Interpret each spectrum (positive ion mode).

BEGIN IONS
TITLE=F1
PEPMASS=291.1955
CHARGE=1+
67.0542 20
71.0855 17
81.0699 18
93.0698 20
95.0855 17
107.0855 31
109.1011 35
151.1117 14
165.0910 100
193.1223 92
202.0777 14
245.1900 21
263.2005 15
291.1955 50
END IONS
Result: The ion is C18H27O3+. RT = 631 s.
Peaks:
- 67.0542 = C5H7+
- 71.0855 = C5H11+
- 81.0699 = C6H9+
- 93.0698 = C7H9+
- 95.0855 = C7H11+
- 107.0855 = C8H11+
- 109.1011 = C8H13+
- 151.1117 = C10H15O+
- 165.0910 = C10H13O2+
- 193.1223 = C12H17O2+
- 245.1900 = C17H25O+
- 263.2005 = C17H27O2+
- 291.1955 = C18H27O3+ (precursor)

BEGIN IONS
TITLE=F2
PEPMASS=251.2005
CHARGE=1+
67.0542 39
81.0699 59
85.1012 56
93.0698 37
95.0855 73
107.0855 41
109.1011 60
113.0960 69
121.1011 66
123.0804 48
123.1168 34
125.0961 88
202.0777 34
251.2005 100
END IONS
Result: The ion is C16H27O2+. RT = 631 s.
Peaks:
- 67.0542 = C5H7+
- 81.0699 = C6H9+
- 85.1012 = C6H13+
- 93.0698 = C7H9+
- 95.0855 = C7H11+
- 107.0855 = C8H11+
- 109.1011 = C8H13+
- 113.0960 = C7H13O+
- 123.1168 = C9H15+
- 125.0961 = C8H13O+
- 251.2005 = C16H27O2+ (precursor)

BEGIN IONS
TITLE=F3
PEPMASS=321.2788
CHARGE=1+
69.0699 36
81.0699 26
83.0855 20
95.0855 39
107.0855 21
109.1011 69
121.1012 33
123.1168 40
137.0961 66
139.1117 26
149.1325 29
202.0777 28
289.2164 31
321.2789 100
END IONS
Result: The ion is C21H37O2+. RT = 631 s.
Peaks:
- 69.0699 = C5H9+
- 81.0699 = C6H9+
- 83.0855 = C6H11+
- 95.0855 = C7H11+
- 107.0855 = C8H11+
- 109.1011 = C8H13+
- 123.1168 = C9H15+
- 137.0961 = C9H13O+
- 139.1117 = C9H15O+
- 149.1325 = C11H17+
- 321.2789 = C21H37O2+ (precursor)

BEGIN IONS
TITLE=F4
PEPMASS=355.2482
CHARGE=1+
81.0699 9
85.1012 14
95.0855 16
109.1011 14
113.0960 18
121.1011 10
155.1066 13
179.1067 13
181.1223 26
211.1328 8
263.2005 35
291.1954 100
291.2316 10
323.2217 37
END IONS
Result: C20H35O5+; most likely C20H34O5 as [M+H]+. No structure assigned. RT = 632 s.
Peaks:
- 81.0699 = C6H9+
- 85.1012 = C6H13+
- 95.0855 = C7H11+
- 109.1011 = C8H13+
- 113.0960 = C7H13O+
- 155.1066 = C9H15O2+
- 179.1067 = C11H15O2+
- 181.1223 = C11H17O2+
- 211.1328 = C12H19O3+
- 263.2005 = C17H27O2+
- 291.1954 = C18H27O3+
- 291.2316 = C19H31O2+
- 323.2217 = C19H31O4+

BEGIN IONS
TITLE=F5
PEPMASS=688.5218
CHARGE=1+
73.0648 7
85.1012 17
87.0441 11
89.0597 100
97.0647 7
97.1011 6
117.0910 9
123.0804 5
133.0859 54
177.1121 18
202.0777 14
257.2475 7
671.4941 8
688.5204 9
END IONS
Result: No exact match. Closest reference: Polidocanol, CCCCCCCCCCCCOCCOCCOCCOCCOCCOCCOCCOCCOCCO ([M+NH4]+ 600.4681), shifted by +88.0524 (+C4H8O2). That gives C34H70O12 ([M+NH4]+). The formula is firmer than the structure. RT = 632 s.
Peaks:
- 73.0648 = C4H9O+
- 85.1012 = C6H13+
- 87.0441 = C4H7O2+
- 89.0597 = C4H9O2+
- 97.1011 = C7H13+
- 117.0910 = C6H13O2+
- 133.0859 = C6H13O3+
- 177.1121 = C8H17O4+
- 257.2475 = C16H33O2+
- 671.4941 = C34H71O12+
- 688.5204 = C34H74NO12+ (precursor)

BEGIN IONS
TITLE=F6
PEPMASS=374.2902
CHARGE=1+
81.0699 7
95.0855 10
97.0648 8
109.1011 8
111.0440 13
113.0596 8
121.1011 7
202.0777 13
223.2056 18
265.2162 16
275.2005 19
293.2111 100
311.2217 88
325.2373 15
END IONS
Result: C20H40NO5+; most likely C20H36O5 as [M+NH4]+. No structure assigned. RT = 632 s.
Peaks:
- 81.0699 = C6H9+
- 95.0855 = C7H11+
- 97.0648 = C6H9O+
- 109.1011 = C8H13+
- 111.0440 = C6H7O2+
- 113.0596 = C6H9O2+
- 223.2056 = C15H27O+
- 265.2162 = C17H29O2+
- 275.2005 = C18H27O2+
- 293.2111 = C18H29O3+
- 311.2217 = C18H31O4+
- 325.2373 = C19H33O4+

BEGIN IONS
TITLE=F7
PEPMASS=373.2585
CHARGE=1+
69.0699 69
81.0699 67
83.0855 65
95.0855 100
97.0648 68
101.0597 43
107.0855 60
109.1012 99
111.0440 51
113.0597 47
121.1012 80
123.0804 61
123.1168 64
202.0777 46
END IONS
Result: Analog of MG 16:1; mass difference +43.9898, +CO2. Likely C20H36O6, observed as [M+H]+. The scaffold is a hypothesis. RT = 635 s.
Peaks:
- 69.0699 = C5H9+
- 81.0699 = C6H9+
- 83.0855 = C6H11+
- 95.0855 = C7H11+
- 97.0648 = C6H9O+
- 101.0597 = C5H9O2+
- 107.0855 = C8H11+
- 109.1012 = C8H13+
- 111.0440 = C6H7O2+
- 113.0597 = C6H9O2+
- 123.1168 = C9H15+

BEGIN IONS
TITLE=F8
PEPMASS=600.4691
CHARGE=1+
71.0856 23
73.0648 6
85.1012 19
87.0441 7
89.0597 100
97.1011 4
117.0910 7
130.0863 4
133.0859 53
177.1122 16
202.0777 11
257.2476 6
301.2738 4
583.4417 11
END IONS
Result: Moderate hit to Polidocanol, O(CCOCCOCCOCCCCCCCCCCCC)CCOCCOCCOCCOCCOCCO; C30H62O10 as [M+NH4]+. The formula is firmer than the structure. Chain, branch and double-bond positions are not determined. Belongs to Organic oxygen compounds / Organooxygen compounds. RT = 635 s.
Peaks:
- 71.0856 = C5H11+
- 73.0648 = C4H9O+
- 85.1012 = C6H13+
- 87.0441 = C4H7O2+
- 89.0597 = C4H9O2+
- 97.1011 = C7H13+
- 117.0910 = C6H13O2+
- 133.0859 = C6H13O3+
- 177.1122 = C8H17O4+
- 257.2476 = C16H33O2+
- 301.2738 = C18H37O3+
- 583.4417 = C30H63O10+

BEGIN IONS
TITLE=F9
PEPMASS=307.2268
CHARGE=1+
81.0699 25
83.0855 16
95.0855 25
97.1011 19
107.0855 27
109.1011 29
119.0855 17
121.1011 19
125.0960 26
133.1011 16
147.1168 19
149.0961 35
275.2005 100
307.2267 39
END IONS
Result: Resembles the [M+H-2H2O]+ spectrum of FA 18:2;O3 (m/z 293.2111); the precursor differs by +CH2. Ion formula C19H31O3+. Probably one more CH2 (methylated form or homolog); the site is not known. The scaffold is a hypothesis. RT = 635 s.
Peaks:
- 81.0699 = C6H9+
- 83.0855 = C6H11+
- 95.0855 = C7H11+
- 97.1011 = C7H13+
- 107.0855 = C8H11+
- 109.1011 = C8H13+
- 119.0855 = C9H11+
- 125.0960 = C8H13O+
- 133.1011 = C10H13+
- 147.1168 = C11H15+
- 149.0961 = C10H13O+
- 275.2005 = C18H27O2+
- 307.2267 = C19H31O3+ (precursor)

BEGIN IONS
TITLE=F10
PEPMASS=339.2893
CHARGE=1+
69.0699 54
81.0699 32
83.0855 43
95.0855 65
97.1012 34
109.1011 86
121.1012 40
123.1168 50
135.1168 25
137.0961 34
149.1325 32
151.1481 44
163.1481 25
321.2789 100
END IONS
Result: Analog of FA 18:1; mass difference +56.0262, +C3H4O. That gives C21H38O3 ([M+H]+). The formula is firmer than the structure. RT = 636 s.
Peaks:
- 69.0699 = C5H9+
- 81.0699 = C6H9+
- 83.0855 = C6H11+
- 95.0855 = C7H11+
- 97.1012 = C7H13+
- 109.1011 = C8H13+
- 123.1168 = C9H15+
- 135.1168 = C10H15+
- 137.0961 = C9H13O+
- 149.1325 = C11H17+
- 151.1481 = C11H19+
- 163.1481 = C12H19+
- 321.2789 = C21H37O2+

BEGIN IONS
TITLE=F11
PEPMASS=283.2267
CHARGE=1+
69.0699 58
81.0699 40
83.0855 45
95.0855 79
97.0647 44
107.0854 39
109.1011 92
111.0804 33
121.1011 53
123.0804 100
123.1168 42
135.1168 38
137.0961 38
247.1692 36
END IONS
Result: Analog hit: FA 16:1 | [M+H-H2O]+ | delta +46.0055 | +CH2O2. Ion formula C17H31O3+. The link is tentative. RT = 636 s.
Peaks:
- 69.0699 = C5H9+
- 81.0699 = C6H9+
- 83.0855 = C6H11+
- 95.0855 = C7H11+
- 97.0647 = C6H9O+
- 107.0854 = C8H11+
- 109.1011 = C8H13+
- 111.0804 = C7H11O+
- 123.1168 = C9H15+
- 135.1168 = C10H15+

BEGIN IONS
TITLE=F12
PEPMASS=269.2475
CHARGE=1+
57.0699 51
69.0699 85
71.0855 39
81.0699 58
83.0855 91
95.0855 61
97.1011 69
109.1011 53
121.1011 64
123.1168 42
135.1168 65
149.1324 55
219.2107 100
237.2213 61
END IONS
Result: The ion is C17H33O2+. Class: Fatty Acyls. RT = 637 s.
Possible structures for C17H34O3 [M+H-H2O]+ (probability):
- methyl 7-hydroxyhexadecanoate, CCCCCCCCCC(O)CCCCCC(=O)OC: 0.07
- methyl 10-hydroxyhexadecanoate, CCCCCCC(O)CCCCCCCCC(=O)OC: 0.07
- methyl 8-hydroxyhexadecanoate, CCCCCCCCC(O)CCCCCCC(=O)OC: 0.06
- methyl 6-hydroxyhexadecanoate, CCCCCCCCCCC(O)CCCCC(=O)OC: 0.05
- methyl 9-hydroxyhexadecanoate, CCCCCCCC(O)CCCCCCCC(=O)OC: 0.03
- something else: 0.72
Peaks:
- 57.0699 = C4H9+
- 69.0699 = C5H9+
- 71.0855 = C5H11+
- 81.0699 = C6H9+
- 83.0855 = C6H11+
- 95.0855 = C7H11+
- 97.1011 = C7H13+
- 109.1011 = C8H13+
- 123.1168 = C9H15+
- 135.1168 = C10H15+
- 219.2107 = C16H27+
- 237.2213 = C16H29O+

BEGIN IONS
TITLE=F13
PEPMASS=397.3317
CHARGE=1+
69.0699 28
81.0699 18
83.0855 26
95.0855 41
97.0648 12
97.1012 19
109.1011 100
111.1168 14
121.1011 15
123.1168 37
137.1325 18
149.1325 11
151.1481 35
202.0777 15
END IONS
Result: Level 3: related to FA 22:1, with +C2H2O2 (+58.0055 Da). That gives C24H44O4 ([M+H]+). The scaffold is a hypothesis. RT = 637 s.
Peaks:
- 69.0699 = C5H9+
- 81.0699 = C6H9+
- 83.0855 = C6H11+
- 95.0855 = C7H11+
- 97.0648 = C6H9O+
- 97.1012 = C7H13+
- 109.1011 = C8H13+
- 111.1168 = C8H15+
- 123.1168 = C9H15+
- 137.1325 = C10H17+
- 149.1325 = C11H17+
- 151.1481 = C11H19+

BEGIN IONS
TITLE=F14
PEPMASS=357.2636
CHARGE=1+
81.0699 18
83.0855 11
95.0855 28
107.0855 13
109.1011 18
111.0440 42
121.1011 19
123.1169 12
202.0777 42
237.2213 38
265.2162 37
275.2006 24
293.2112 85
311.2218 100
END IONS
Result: C20H37O5+; most likely C20H36O5 as [M+H]+. No structure assigned. RT = 640 s.
Peaks:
- 81.0699 = C6H9+
- 83.0855 = C6H11+
- 95.0855 = C7H11+
- 107.0855 = C8H11+
- 109.1011 = C8H13+
- 111.0440 = C6H7O2+
- 123.1169 = C9H15+
- 237.2213 = C16H29O+
- 265.2162 = C17H29O2+
- 275.2006 = C18H27O2+
- 293.2112 = C18H29O3+
- 311.2218 = C18H31O4+

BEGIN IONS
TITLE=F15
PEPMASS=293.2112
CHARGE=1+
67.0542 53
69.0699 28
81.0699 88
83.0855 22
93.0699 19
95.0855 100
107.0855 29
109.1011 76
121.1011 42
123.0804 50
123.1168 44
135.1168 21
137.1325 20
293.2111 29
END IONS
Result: The ion is C18H29O3+. Possibly an in-source product of F14. RT = 641 s.
Peaks:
- 67.0542 = C5H7+
- 69.0699 = C5H9+
- 81.0699 = C6H9+
- 83.0855 = C6H11+
- 93.0699 = C7H9+
- 95.0855 = C7H11+
- 107.0855 = C8H11+
- 109.1011 = C8H13+
- 123.1168 = C9H15+
- 135.1168 = C10H15+
- 137.1325 = C10H17+
- 293.2111 = C18H29O3+ (precursor)

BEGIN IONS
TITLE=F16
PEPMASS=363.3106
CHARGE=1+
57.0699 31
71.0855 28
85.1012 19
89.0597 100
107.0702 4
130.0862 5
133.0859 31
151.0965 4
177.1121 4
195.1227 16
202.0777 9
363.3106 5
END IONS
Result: [M+H]+ of 3,6,9,12-Tetraoxatetracosan-1-ol (C20H42O5); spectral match. C(CCCCCCCC)CCCOCCOCCOCCOCCO The spectrum does not place double bonds or branches. RT = 642 s.
Peaks:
- 57.0699 = C4H9+
- 71.0855 = C5H11+
- 85.1012 = C6H13+
- 107.0702 = C4H11O3+
- 151.0965 = C6H15O4+
- 195.1227 = C8H19O5+
- 363.3106 = C20H43O5+ (precursor)

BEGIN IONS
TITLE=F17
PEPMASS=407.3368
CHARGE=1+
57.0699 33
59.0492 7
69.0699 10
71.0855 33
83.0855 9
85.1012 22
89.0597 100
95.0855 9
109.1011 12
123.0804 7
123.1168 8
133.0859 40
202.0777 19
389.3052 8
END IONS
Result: Tentative: Laureth-5 (C22H46O6, [M+H]+), CCCCCCCCCCCCOCCOCCOCCOCCOCCO, or a close isomer. Chain, branch and double-bond positions are not determined. Compound class: Organic oxygen compounds / Organooxygen compounds. RT = 642 s.
Peaks:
- 57.0699 = C4H9+
- 69.0699 = C5H9+
- 71.0855 = C5H11+
- 83.0855 = C6H11+
- 85.1012 = C6H13+

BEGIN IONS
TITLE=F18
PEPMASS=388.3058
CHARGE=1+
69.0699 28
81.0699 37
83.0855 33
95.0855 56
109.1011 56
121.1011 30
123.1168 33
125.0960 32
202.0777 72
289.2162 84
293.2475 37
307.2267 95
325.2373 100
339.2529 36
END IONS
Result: C21H42NO5+; most likely C21H38O5 as [M+NH4]+. No structure assigned. RT = 642 s.
Peaks:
- 69.0699 = C5H9+
- 81.0699 = C6H9+
- 83.0855 = C6H11+
- 95.0855 = C7H11+
- 109.1011 = C8H13+
- 123.1168 = C9H15+
- 125.0960 = C8H13O+
- 289.2162 = C19H29O2+
- 293.2475 = C19H33O2+
- 307.2267 = C19H31O3+
- 325.2373 = C19H33O4+
- 339.2529 = C20H35O4+

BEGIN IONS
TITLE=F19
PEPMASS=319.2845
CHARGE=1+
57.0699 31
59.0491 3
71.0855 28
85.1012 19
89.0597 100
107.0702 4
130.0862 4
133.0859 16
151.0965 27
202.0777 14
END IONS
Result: Neutral formula C18H38O4 ([M+H]+); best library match Triethylene Glycol Monododecyl Ether, SMILES CCCCCCCCCCCCOCCOCCOCCO. The spectrum does not place double bonds or branches. RT = 643 s.
Peaks:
- 57.0699 = C4H9+
- 71.0855 = C5H11+
- 85.1012 = C6H13+
- 107.0702 = C4H11O3+
- 151.0965 = C6H15O4+

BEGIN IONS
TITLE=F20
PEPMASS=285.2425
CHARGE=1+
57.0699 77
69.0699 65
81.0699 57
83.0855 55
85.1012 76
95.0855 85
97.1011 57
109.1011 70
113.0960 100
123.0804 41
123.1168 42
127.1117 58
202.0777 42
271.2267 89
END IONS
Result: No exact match. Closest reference: Methyl 12-hydroxyoctadecanoate, CCCCCCC(O)CCCCCCCCCCC(=O)OC ([M+H]+ 315.2894), shifted by -30.0470 (-C2H6). That gives C17H32O3 ([M+H]+). The link is tentative. RT = 646 s.
Peaks:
- 57.0699 = C4H9+
- 69.0699 = C5H9+
- 81.0699 = C6H9+
- 83.0855 = C6H11+
- 85.1012 = C6H13+
- 95.0855 = C7H11+
- 97.1011 = C7H13+
- 109.1011 = C8H13+
- 123.1168 = C9H15+

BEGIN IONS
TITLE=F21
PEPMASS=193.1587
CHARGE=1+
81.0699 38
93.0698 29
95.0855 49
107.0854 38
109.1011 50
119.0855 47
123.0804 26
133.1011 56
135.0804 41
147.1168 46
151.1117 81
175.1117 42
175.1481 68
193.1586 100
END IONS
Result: The ion is C13H21O+. Possibly formed in the source. RT = 646 s.
Peaks:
- 81.0699 = C6H9+
- 93.0698 = C7H9+
- 95.0855 = C7H11+
- 107.0854 = C8H11+
- 109.1011 = C8H13+
- 119.0855 = C9H11+
- 133.1011 = C10H13+
- 135.0804 = C9H11O+
- 147.1168 = C11H15+
- 151.1117 = C10H15O+
- 175.1481 = C13H19+
- 193.1586 = C13H21O+ (precursor)

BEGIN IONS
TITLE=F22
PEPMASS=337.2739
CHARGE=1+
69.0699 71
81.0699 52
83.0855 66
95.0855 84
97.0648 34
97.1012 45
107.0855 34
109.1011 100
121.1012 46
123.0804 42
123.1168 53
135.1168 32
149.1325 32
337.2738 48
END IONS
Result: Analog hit: FA 18:2;O | [M+H-H2O]+ | delta +58.0419 | +C3H6O. Ion formula C21H37O3+. The scaffold is a hypothesis. RT = 649 s.
Peaks:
- 69.0699 = C5H9+
- 81.0699 = C6H9+
- 83.0855 = C6H11+
- 95.0855 = C7H11+
- 97.0648 = C6H9O+
- 97.1012 = C7H13+
- 107.0855 = C8H11+
- 109.1011 = C8H13+
- 123.1168 = C9H15+
- 135.1168 = C10H15+
- 149.1325 = C11H17+
- 337.2738 = C21H37O3+ (precursor)

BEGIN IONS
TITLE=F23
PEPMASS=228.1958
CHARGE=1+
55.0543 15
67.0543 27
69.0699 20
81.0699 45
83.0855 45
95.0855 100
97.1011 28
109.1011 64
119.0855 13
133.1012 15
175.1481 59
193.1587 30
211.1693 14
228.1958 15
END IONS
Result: The ion is C13H26NO2+. Class: Fatty Acyls. RT = 651 s.
Peaks:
- 55.0543 = C4H7+
- 67.0543 = C5H7+
- 69.0699 = C5H9+
- 81.0699 = C6H9+
- 83.0855 = C6H11+
- 95.0855 = C7H11+
- 97.1011 = C7H13+
- 109.1011 = C8H13+
- 119.0855 = C9H11+
- 133.1012 = C10H13+
- 175.1481 = C13H19+
- 193.1587 = C13H21O+
- 211.1693 = C13H23O2+
- 228.1958 = C13H26NO2+ (precursor)

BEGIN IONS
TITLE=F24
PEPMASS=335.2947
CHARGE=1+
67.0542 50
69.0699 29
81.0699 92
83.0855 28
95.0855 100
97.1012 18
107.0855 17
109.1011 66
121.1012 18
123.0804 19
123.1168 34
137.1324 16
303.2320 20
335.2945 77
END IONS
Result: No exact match. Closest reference: FA 18:2;O ([M+H-H2O]+ 279.2319), shifted by +56.0626 (+C4H8). That gives C22H39O2+. Suggests C4H8 more (longer chain). The formula is firmer than the structure. RT = 652 s.
Peaks:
- 67.0542 = C5H7+
- 69.0699 = C5H9+
- 81.0699 = C6H9+
- 83.0855 = C6H11+
- 95.0855 = C7H11+
- 97.1012 = C7H13+
- 107.0855 = C8H11+
- 109.1011 = C8H13+
- 123.1168 = C9H15+
- 137.1324 = C10H17+
- 335.2945 = C22H39O2+ (precursor)

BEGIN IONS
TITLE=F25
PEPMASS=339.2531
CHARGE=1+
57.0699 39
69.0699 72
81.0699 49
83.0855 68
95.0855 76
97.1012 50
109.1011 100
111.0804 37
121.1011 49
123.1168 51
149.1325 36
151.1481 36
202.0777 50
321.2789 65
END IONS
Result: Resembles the [M+H-H2O]+ spectrum of MG 16:1 (m/z 311.2581); the precursor differs by +CO. That gives C20H35O4+. The formula is firmer than the structure. RT = 654 s.
Peaks:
- 57.0699 = C4H9+
- 69.0699 = C5H9+
- 81.0699 = C6H9+
- 83.0855 = C6H11+
- 95.0855 = C7H11+
- 97.1012 = C7H13+
- 109.1011 = C8H13+
- 111.0804 = C7H11O+
- 123.1168 = C9H15+
- 149.1325 = C11H17+
- 151.1481 = C11H19+

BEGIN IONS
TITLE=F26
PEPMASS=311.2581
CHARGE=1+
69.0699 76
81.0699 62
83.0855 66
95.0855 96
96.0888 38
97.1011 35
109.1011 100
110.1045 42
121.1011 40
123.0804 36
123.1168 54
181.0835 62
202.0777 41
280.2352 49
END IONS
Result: The ion is C19H35O3+. RT = 658 s.
Peaks:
- 69.0699 = C5H9+
- 81.0699 = C6H9+
- 83.0855 = C6H11+
- 95.0855 = C7H11+
- 97.1011 = C7H13+
- 109.1011 = C8H13+
- 123.1168 = C9H15+

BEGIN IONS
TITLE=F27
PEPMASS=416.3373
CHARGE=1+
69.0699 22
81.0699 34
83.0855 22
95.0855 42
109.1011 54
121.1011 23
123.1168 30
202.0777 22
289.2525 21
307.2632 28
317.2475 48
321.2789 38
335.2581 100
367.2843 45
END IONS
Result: C23H46NO5+; most likely C23H42O5 as [M+NH4]+. No structure assigned. RT = 659 s.
Peaks:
- 69.0699 = C5H9+
- 81.0699 = C6H9+
- 83.0855 = C6H11+
- 95.0855 = C7H11+
- 109.1011 = C8H13+
- 123.1168 = C9H15+
- 289.2525 = C20H33O+
- 307.2632 = C20H35O2+
- 317.2475 = C21H33O2+
- 321.2789 = C21H37O2+
- 335.2581 = C21H35O3+
- 367.2843 = C22H39O4+

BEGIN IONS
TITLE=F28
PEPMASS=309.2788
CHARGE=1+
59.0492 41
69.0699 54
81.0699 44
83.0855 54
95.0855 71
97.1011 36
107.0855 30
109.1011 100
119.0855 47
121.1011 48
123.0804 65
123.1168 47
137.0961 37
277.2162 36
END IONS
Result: The ion is C20H37O2+. RT = 660 s.
Peaks:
- 59.0492 = C3H7O+
- 69.0699 = C5H9+
- 81.0699 = C6H9+
- 83.0855 = C6H11+
- 95.0855 = C7H11+
- 97.1011 = C7H13+
- 107.0855 = C8H11+
- 109.1011 = C8H13+
- 119.0855 = C9H11+
- 123.1168 = C9H15+
- 137.0961 = C9H13O+

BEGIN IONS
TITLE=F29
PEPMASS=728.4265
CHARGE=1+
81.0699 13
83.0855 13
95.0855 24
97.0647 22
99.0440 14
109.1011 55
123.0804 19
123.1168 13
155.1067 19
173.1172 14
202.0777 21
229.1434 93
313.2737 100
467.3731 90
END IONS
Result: The ion is C34H66NO13S+. Class: Glycerolipids. RT = 663 s.
Peaks:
- 81.0699 = C6H9+
- 83.0855 = C6H11+
- 95.0855 = C7H11+
- 97.0647 = C6H9O+
- 99.0440 = C5H7O2+
- 109.1011 = C8H13+
- 123.1168 = C9H15+
- 155.1067 = C9H15O2+
- 173.1172 = C9H17O3+
- 229.1434 = C12H21O4+
- 313.2737 = C19H37O3+
- 467.3731 = C28H51O5+

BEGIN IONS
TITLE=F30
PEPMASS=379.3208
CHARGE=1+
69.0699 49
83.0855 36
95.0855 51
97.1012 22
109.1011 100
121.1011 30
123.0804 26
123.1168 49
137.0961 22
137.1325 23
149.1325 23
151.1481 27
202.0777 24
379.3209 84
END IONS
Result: Tentative composition C24H43O3+. RT = 663 s.
Peaks:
- 69.0699 = C5H9+
- 83.0855 = C6H11+
- 95.0855 = C7H11+
- 97.1012 = C7H13+
- 109.1011 = C8H13+
- 123.1168 = C9H15+
- 137.0961 = C9H13O+
- 137.1325 = C10H17+
- 149.1325 = C11H17+
- 151.1481 = C11H19+
- 379.3209 = C24H43O3+ (precursor)

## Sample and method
Mass spectrometer: Orbitrap Exploris 120
Preparation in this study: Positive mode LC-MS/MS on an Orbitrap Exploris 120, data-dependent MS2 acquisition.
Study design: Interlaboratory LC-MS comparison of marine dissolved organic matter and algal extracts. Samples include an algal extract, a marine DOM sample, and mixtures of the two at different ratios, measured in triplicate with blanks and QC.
Sample metadata: method: positive mode, MS2, Orbitrap Exploris 120; material: algal extract mixed with marine dissolved organic matter
Data set: DOM Interlab LCMS Study - Lab 19
MassIVE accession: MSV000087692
